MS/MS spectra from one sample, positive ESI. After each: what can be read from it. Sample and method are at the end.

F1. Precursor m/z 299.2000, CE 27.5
strong (>30%): 131.0855 [C10H11+] 159.0803 [C11H11O+] 299.2005 [C20H27O2+ (precursor)]
medium (5-30%): 67.0550 [C5H7+] 79.0547 [C6H7+] 81.0705 [C6H9+] 91.0547 [C7H7+] 93.0703 [C7H9+] 95.0860 [C7H11+] 105.0702 [C8H9+] 107.0857 [C8H11+] 116.0622 119.0855 [C9H11+] 121.1013 [C9H13+] 129.0698 [C10H9+] 145.1009 [C11H13+] 157.1010 [C12H13+] 171.1169 [C13H15+] 197.1323 [C15H17+] 281.1909 [C20H25O+ (loss of H2O)]
weak (<5%): 119.0492 [C8H7O+] 143.0852 [C11H11+]
Annotation: Ion formula C20H27O2+; adduct and structure open.

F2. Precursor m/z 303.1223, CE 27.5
strong (>30%): 137.0595 [C8H9O2+]
medium (5-30%): 122.0363 142.0862
weak (<5%): 69.0705 85.0290 [C4H5O2+] 97.0289 123.0443 138.0626 184.0966
Annotation: Ion C17H19O5+, likely [M+H]+ of C17H18O5; structure open.

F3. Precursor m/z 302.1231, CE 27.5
strong (>30%): 85.0290 [C4H5O2+] 95.0496 [C6H7O+] 112.0759 [C6H10NO+] 140.0705 [C7H10NO2+] 182.0811 [C9H12NO3+]
medium (5-30%): 67.0549 [C5H7+] 69.0342 [C4H5O+] 69.0706 [C5H9+] 81.0341 [C5H5O+] 97.0288 [C5H5O2+] 109.0285 [C6H5O2+] 127.0388 [C6H7O3+] 154.0862 [C8H12NO2+] 206.0811 [C11H12NO3+ (loss of C2H8O4)] 248.0919 [C13H14NO4+ (loss of 3 H2O)]
weak (<5%): 57.0342 103.0394 [C4H7O3+] 141.0739 145.0494 178.0862 183.0849 302.1226 [C13H20NO7+ (precursor)]
Annotation: Ion formula C13H20NO7+; adduct and structure open.

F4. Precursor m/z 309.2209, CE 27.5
strong (>30%): 81.0704 [C6H9+] 91.0546 [C7H7+] 93.0703 [C7H9+] 95.0495 [C6H7O+] 95.0859 [C7H11+] 105.0702 [C8H9+] 107.0858 [C8H11+] 119.0857 [C9H11+] 121.1013 [C9H13+] 131.0855 [C10H11+] 133.1012 [C10H13+] 143.0855 [C11H11+] 145.1010 [C11H13+] 157.1010 [C12H13+] 159.1169 [C12H15+] 309.2205 [C22H29O+ (precursor)]
medium (5-30%): 67.0549 [C5H7+] 79.0548 [C6H7+] 97.0652 [C6H9O+] 109.1014 [C8H13+] 117.0701 [C9H9+] 187.1480 [C14H19+]
Annotation: Ion formula C22H29O+; adduct and structure open.

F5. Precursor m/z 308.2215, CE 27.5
strong (>30%): 137.0596 [C8H9O2+]
medium (5-30%): 122.0363
weak (<5%): 81.0704 [C6H9+] 138.0628 184.1695 [C11H22NO+]
Annotation: C18H29NO3, seen as [M+H]+. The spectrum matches Dihydrocapsaicin, C(CCCCCC(C)C)C(=O)NCc1ccc(O)c(OC)c1 (MSI level 2). The spectrum does not separate it from n-vanillyldecanamide (CCCCCCCCCC(=O)NCc1ccc(O)c(OC)c1). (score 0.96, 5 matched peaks).

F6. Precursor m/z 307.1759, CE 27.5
strong (>30%): 145.0283 [C9H5O2+] 177.0544 [C10H9O3+ feruloyl acylium] 307.1760 [C15H23N4O3+ (precursor)]
medium (5-30%): 72.0814 [C4H10N+] 114.1028 [C5H12N3+] 117.0336 290.1497
weak (<5%): 89.0391 115.0866 131.1293 [C5H15N4+] 149.0595 178.0583 247.1438 248.1277
Annotation: Neutral formula C15H22N4O3 ([M+H]+); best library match Feruloyl agmatine, SMILES COc1cc(C=CC(=O)NCCCCN=C(N)N)ccc1O. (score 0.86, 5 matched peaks).

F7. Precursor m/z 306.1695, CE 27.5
strong (>30%): 85.0289 [C4H5O2+] 176.1432 [C12H18N+] 306.1696 [C17H24NO4+ (precursor)]
medium (5-30%): 118.0652 [C8H8N+]
weak (<5%): 57.0343 113.0238 131.0340 132.0807 [C9H10N+] 133.0884 146.0963 [C10H12N+] 163.0387 177.1468
Annotation: Ion formula C17H24NO4+; adduct and structure open.

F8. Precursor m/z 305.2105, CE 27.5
strong (>30%): 55.0551 [C4H7+] 81.0704 [C6H9+] 91.0547 [C7H7+] 93.0703 [C7H9+] 95.0859 [C7H11+] 105.0701 [C8H9+] 107.0858 [C8H11+] 109.1014 [C8H13+] 119.0857 [C9H11+] 121.1013 [C9H13+] 131.0855 [C10H11+] 133.1013 [C10H13+] 143.0855 [C11H11+] 145.1010 [C11H13+] 147.1167 [C11H15+] 149.0961 [C10H13O+] 157.1009 [C12H13+] 159.1167 [C12H15+] 171.1166 [C13H15+] 173.1323 [C13H17+] 287.1997 305.2113 [C19H29O3+ (precursor)]
Annotation: Ion formula C19H29O3+; adduct and structure open.

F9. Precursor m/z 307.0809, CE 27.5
strong (>30%): 139.0388 [C7H7O3+]
medium (5-30%): 163.0388 [C9H7O3+]
weak (<5%): 130.0650 135.0440 [C8H7O2+] 140.0421 151.0389 [C8H7O3+] 158.0598 159.0439 [C10H7O2+] 169.0496 [C8H9O4+] 177.0542 [C10H9O3+] 181.0493 [C9H9O4+] 195.0648 [C10H11O4+]
Annotation: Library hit: Epigallocatechin; C15H14O7; [M+H]+; Oc1cc(O)c2c(c1)OC(c1cc(O)c(O)c(O)c1)C(O)C2.

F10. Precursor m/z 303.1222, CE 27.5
strong (>30%): 137.0595 [C8H9O2+]
medium (5-30%): 122.0364 123.0443 [C7H7O2+] 179.0895
weak (<5%): 70.0260 94.0416 124.0473 137.0240 138.0628 178.0858 229.0483 286.1147
Annotation: Ion C17H19O5+, likely [M+H]+ of C17H18O5; structure open.

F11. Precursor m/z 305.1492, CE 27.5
strong (>30%): 136.0756 [C8H10NO+] 164.0705 [C9H10NO2+]
medium (5-30%): 124.0757 [C7H10NO+] 130.0499 [C5H8NO3+] 152.0705 [C8H10NO2+] 170.0811 [C8H12NO3+] 176.1433 [C12H18N+] 182.0812 [C9H12NO3+] 287.1385 [C16H19N2O3+ (loss of H2O)]
weak (<5%): 81.0705 85.0290 91.0547 93.0703 122.0603 305.1486 [C16H21N2O4+ (precursor)]
Annotation: Ion formula C16H21N2O4+; adduct and structure open.

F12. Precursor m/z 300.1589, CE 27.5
strong (>30%): 300.1589 [C18H22NO3+ (precursor)]
medium (5-30%): 107.0494 [C7H7O+] 121.0649 [C8H9O+] 202.0858 [C12H12NO2+ (loss of C6H10O)] 218.1174 [C13H16NO2+ (loss of C5H6O)] 239.1060 [C16H15O2+ (loss of C2H7NO)] 252.1140 [C17H16O2+•] 283.1324 [C18H19O3+ (loss of NH3)]
weak (<5%): 83.0497 [C5H7O+] 143.0492 [C10H7O+] 175.0750 [C11H11O2+] 186.0913 [C12H12NO+] 189.0910 [C12H13O2+] 201.0901 203.0935 [C12H13NO2+•] 209.0959 [C15H13O+ (loss of C3H9NO2)] 212.0826 [C14H12O2+•] 217.1098 [C13H15NO2+•] 226.0986 [C15H14O2+•] 227.1063 [C15H15O2+ (loss of C3H7NO)] 251.1068 [C17H15O2+ (loss of CH7NO)] 268.1085
Annotation: Ion formula C18H22NO3+; adduct and structure open.

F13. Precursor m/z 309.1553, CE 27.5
strong (>30%): 72.0814 [C4H10N+] 114.1028 [C5H12N3+] 161.0232 [C9H5O3+] 179.0338 [C9H7O4+] 291.1452 [C14H19N4O3+ (loss of H2O)] 309.1552 [C14H21N4O4+ (precursor)]
medium (5-30%): 70.0659 [C4H8N+] 97.0764 [C5H9N2+] 107.0495 [C7H7O+] 115.0868 [C5H11N2O+] 133.0283 [C8H5O2+] 135.0441 [C8H7O2+] 147.0440 [C9H7O2+] 151.0389 [C8H7O3+] 177.0537 [C8H7N3O2+•] 188.0703 [C11H10NO2+] 206.1178 [C12H16NO2+] 231.1130 [C13H15N2O2+ (loss of CH6N2O2)] 232.0966 [C13H14NO3+ (loss of CH7N3O)] 246.1239 [C13H16N3O2+ (loss of CH5NO2)] 265.1662 [C13H21N4O2+ (loss of CO2)] 274.1183 [C14H16N3O3+ (loss of H2O + NH3)]
Annotation: Ion C14H21N4O4+, likely [M+H]+ of C14H20N4O4; structure open.

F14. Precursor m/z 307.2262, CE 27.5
strong (>30%): 67.0549 [C5H7+] 69.0706 [C5H9+] 79.0549 [C6H7+] 81.0340 [C5H5O+] 81.0705 [C6H9+] 91.0546 [C7H7+] 93.0703 [C7H9+] 95.0859 [C7H11+] 97.0652 [C6H9O+] 105.0702 [C8H9+] 107.0494 [C7H7O+] 119.0858 [C9H11+] 133.1011 [C10H13+] 275.2003 [C18H27O2+ (loss of CH4O)]
medium (5-30%): 53.0394 [C4H5+] 55.0186 [C3H3O+] 55.0551 [C4H7+] 107.0857 [C8H11+] 131.0854 [C10H11+] 159.1171 [C12H15+] 177.1272 [C12H17O+] 307.2261 [C19H31O3+ (precursor)]
Annotation: Ion formula C19H31O3+; adduct and structure open.
Ranked candidates for C19H30O3 [M+H]+: CCC=CCC1C(=O)C=CC1CCCCCCCC(=O)OC 0.10 | not listed 0.90

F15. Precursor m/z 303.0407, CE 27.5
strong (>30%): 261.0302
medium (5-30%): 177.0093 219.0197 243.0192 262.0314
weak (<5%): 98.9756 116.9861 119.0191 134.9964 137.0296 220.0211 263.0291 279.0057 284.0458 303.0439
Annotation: Unknown.

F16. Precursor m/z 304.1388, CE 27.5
strong (>30%): 69.0706 [C5H9+] 85.0290 [C4H5O2+] 97.0288 [C5H5O2+] 142.0862 [C7H12NO2+] 184.0968 [C9H14NO3+]
medium (5-30%): 60.0452 [C2H6NO+] 69.0342 [C4H5O+] 71.0863 [C5H11+] 81.0342 [C5H5O+] 97.0652 [C6H9O+] 103.0393 [C4H7O3+] 109.0286 [C6H5O2+] 114.0916 [C6H12NO+] 127.0391 [C6H7O3+] 137.0598 [C8H9O2+] 138.0632 145.0496 [C6H9O4+] 208.0967 [C11H14NO3+ (loss of C2H8O4)] 250.1071 [C13H16NO4+ (loss of 3 H2O)] 259.0590
weak (<5%): 86.0242 [C3H4NO2+] 149.0234
Annotation: Ion formula C13H22NO7+; adduct and structure open.

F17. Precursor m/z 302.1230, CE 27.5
strong (>30%): 72.0814 [C4H10N+] 85.0289 [C4H5O2+] 97.0288 [C5H5O2+] 140.0705 [C7H10NO2+] 182.0810 [C9H12NO3+] 206.0810 [C11H12NO3+ (loss of C2H8O4)]
medium (5-30%): 69.0342 [C4H5O+] 81.0704 [C6H9+] 86.0969 [C5H12N+] 108.0811 [C7H10N+] 109.0286 [C6H5O2+] 122.0597 [C7H8NO+] 127.0389 [C6H7O3+] 128.0706 [C6H10NO2+] 136.0757 [C8H10NO+] 143.1175 145.0491 [C6H9O4+] 152.0705 [C8H10NO2+] 164.0703 [C9H10NO2+] 171.1126 178.0858 [C10H12NO2+] 248.0906
Annotation: Ion C13H20NO7+, likely [M+H]+ of C13H19NO7; structure open.
Ranked candidates for C13H19NO7 [M+H]+: CCC1=C(C)C(=O)N(C2OC(CO)C(O)C(O)C2O)C1=O 0.35 | not listed 0.65

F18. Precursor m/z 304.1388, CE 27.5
strong (>30%): 114.0915 [C6H12NO+] 124.0758 [C7H10NO+]
medium (5-30%): 85.0290 [C4H5O2+] 86.0970 [C5H12N+] 96.0812 [C6H10N+] 142.0864 [C7H12NO2+] 174.1124 [C8H16NO3+]
weak (<5%): 69.0341 70.0657 79.0548 [C6H7+] 81.0578 81.0704 [C6H9+] 85.0653 94.0656 97.0287 98.9756 127.0390 140.0706 142.0974
Annotation: Ion formula C13H22NO7+; adduct and structure open.

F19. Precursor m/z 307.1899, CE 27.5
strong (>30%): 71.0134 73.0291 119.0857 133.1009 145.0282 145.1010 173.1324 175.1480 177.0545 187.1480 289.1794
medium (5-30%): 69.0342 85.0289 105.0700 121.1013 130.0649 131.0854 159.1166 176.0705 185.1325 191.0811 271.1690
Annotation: No confident match or formula.

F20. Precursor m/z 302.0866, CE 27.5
strong (>30%): 140.0341 [C6H6NO3+]
medium (5-30%): 85.0290 [C4H5O2+]
weak (<5%): 56.9656 69.0342 97.0288 98.9756 122.0236 127.0390 302.0874 [C12H16NO8+ (precursor)]
Annotation: Ion C12H16NO8+, likely [M+H]+ of C12H15NO8; structure open.
Ranked candidates for C12H15NO8 [M+H]+: O=C(O)c1cn(C2OC(CO)C(O)C(O)C2O)ccc1=O (in silico) 0.10 | O=C(O)c1cnccc1OC1OC(CO)C(O)C(O)C1O 0.07 | not listed 0.83

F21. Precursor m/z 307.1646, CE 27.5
strong (>30%): 114.0915 [C6H12NO+]
medium (5-30%): 307.1646 [C16H23N2O4+ (precursor)]
weak (<5%): 96.0811 [C6H10N+]
Annotation: Ion C16H23N2O4+, likely [M+H]+ of C16H22N2O4; structure open.

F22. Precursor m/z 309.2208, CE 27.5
strong (>30%): 67.0549 [C5H7+] 79.0549 [C6H7+] 81.0705 [C6H9+] 91.0546 [C7H7+] 93.0703 [C7H9+] 95.0496 [C6H7O+] 95.0860 [C7H11+] 105.0702 [C8H9+] 107.0858 [C8H11+] 119.0856 [C9H11+] 121.1013 [C9H13+] 131.0855 [C10H11+] 133.1011 [C10H13+] 143.0854 [C11H11+] 145.1011 [C11H13+] 157.1010 [C12H13+] 159.1168 [C12H15+] 309.2207 [C22H29O+ (precursor)]
medium (5-30%): 69.0706 [C5H9+] 109.1014 [C8H13+] 171.1167 [C13H15+] 187.1479 [C14H19+]
Annotation: Ion formula C22H29O+; adduct and structure open.

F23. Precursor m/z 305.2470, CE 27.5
strong (>30%): 137.0594 [C8H9O2+]
weak (<5%): 122.0362 170.1536 182.1537
Annotation: Ion C20H33O2+, likely [M+H]+ of C20H32O2; structure open.

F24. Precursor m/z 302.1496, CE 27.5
strong (>30%): 70.0659 132.0808 [C9H10N+] 159.0917 [C10H11N2+] 285.1232 [C16H17N2O3+ (loss of NH3)]
medium (5-30%): 114.0552 116.0709 130.0652 142.0651 144.0807 [C10H10N+] 170.0600 [C11H8NO+] 171.0763 302.1500 [C16H20N3O3+ (precursor)]
weak (<5%): 115.0545 117.0572 125.0711 137.0596 160.0760 160.0956 172.0761 257.1279 [C15H17N2O2+ (loss of CH3NO)] 286.1253
Annotation: [M+H]+ of C16H19N3O3. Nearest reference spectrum trp-pro, NC(Cc1c[nH]c2ccccc12)C(=O)N1CCCC1C(=O)O; the fit is partial, so an isomer is as likely. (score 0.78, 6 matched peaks).

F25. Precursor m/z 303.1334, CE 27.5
strong (>30%): 166.0497 [C8H8NO3+] 303.1333 [C16H19N2O4+ (precursor)]
medium (5-30%): 81.0703 [C6H9+] 120.0809 [C8H10N+] 137.0232 [C7H5O3+] 137.0595 [C8H9O2+] 138.0547 [C7H8NO2+] 138.0910 [C8H12NO+] 153.0179 [C7H5O4+] 229.0492 [C13H9O4+ (loss of C3H10N2)] 257.1284 [C15H17N2O2+ (loss of CH2O2)] 272.1154 [C15H16N2O3+•] 274.0942 [C14H14N2O4+•] 275.1387 [C15H19N2O3+ (loss of CO)] 285.1228 [C16H17N2O3+ (loss of H2O)]
weak (<5%): 65.0393 [C5H5+] 93.0703 [C7H9+] 95.0859 [C7H11+] 105.0700 [C8H9+] 119.0856 [C9H11+] 214.1238 [C14H16NO+ (loss of C2H3NO3)] 260.1273
Annotation: Ion C16H19N2O4+, likely [M+H]+ of C16H18N2O4; structure open.

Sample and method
Study organism: Ziziphus jujuba
Mass spectrometer: Q Exactive
Dataset: Reference metabolome of Ziziphus jujuba, several tissues, redundant spectra removed
